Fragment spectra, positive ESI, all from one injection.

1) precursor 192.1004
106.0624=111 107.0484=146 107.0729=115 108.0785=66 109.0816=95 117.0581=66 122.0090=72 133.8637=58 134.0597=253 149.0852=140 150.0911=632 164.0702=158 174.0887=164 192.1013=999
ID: The ion is C11H14NO2+. Eluted at 2.4 min.
Annotated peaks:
  107.0484 C7H7O+ (loss of C4H7NO)
  134.0597 C8H8NO+ (loss of C3H6O)
  150.0911 C9H12NO+ (loss of C2H2O)
  164.0702 C9H10NO2+ (loss of C2H4)
  192.1013 precursor

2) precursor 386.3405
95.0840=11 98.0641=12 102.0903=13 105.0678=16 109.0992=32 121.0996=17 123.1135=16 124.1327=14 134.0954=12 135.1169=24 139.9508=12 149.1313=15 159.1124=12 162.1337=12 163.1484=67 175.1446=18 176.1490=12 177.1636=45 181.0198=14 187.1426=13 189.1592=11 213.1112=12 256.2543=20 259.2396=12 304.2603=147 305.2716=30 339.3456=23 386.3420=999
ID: The ion is C26H44NO+. Eluted at 8.3 min.
Annotated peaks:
  95.0840 C7H11+
  102.0903 C5H12NO+
  121.0996 C9H13+
  134.0954 C9H12N+
  135.1169 C10H15+
  149.1313 C11H17+
  163.1484 C12H19+
  177.1636 C13H21+
  259.2396 C19H31+
  304.2603 C20H34NO+ (loss of C6H10)
  386.3420 precursor
Ranked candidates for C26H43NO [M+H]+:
  C=C1CCC2C(CC)(CCC3C(C)(C(=O)NC4CCCCC4)CCCC23C)C1 (0.10)
  C=CC1(C)CCC2C(CCC3C(C)(C(=O)NC4CCCCC4)CCCC23C)C1 (0.04)
  not listed (0.86)

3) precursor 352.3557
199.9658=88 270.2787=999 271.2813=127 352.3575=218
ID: Likely formula C23H45NO ([M+H]+, ion C23H46NO+). Eluted at 8.5 min.
Annotated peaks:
  270.2787 C17H36NO+ (loss of C6H10)
  352.3575 precursor
Ranked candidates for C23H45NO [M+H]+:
  N-cyclohexylheptadecanamide, CCCCCCCCCCCCCCCCC(=O)NC1CCCCC1 (0.25)
  CCCCCCCCCCCCCCCC(=O)N(C)C1CCCCC1 (in silico) (0.04)
  not listed (0.71)

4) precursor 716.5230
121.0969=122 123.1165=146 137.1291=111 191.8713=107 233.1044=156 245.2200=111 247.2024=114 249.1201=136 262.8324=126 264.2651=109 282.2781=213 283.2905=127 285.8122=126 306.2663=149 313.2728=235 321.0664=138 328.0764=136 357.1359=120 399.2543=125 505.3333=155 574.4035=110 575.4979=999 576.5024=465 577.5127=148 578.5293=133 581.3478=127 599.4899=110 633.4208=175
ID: Level 3: PE 34:2 | C39H74NO8P | [M+H]+. Eluted at 8.5 min.
Annotated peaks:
  123.1165 C9H15+
  282.2781 C18H36NO+
  313.2728 C19H37O3+

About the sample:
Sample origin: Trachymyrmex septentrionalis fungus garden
Mass spectrometer: maXis
Preparation in this study: Fungus garden extracted with DCM:MeOH 2:1; UPLC on Kinetex 1.7 um C18 column (50x2.1 mm) with maXis Q-TOF (Bruker) ESI MS/MS.
Study design: Fungus gardens of the ant Trachymyrmex septentrionalis were extracted and profiled by LC-MS/MS for metabolomics. Samples are numbered fungus garden extracts with no explicit treatment groups, alongside methanol blanks and standard mixes.
Extract: DCM:MeOH 2:1
Method: C18 UHPLC, maXis Q-TOF ESI
Material: fungus garden
Title: 20180213 NSF FGA metadata MassIVE
Accession: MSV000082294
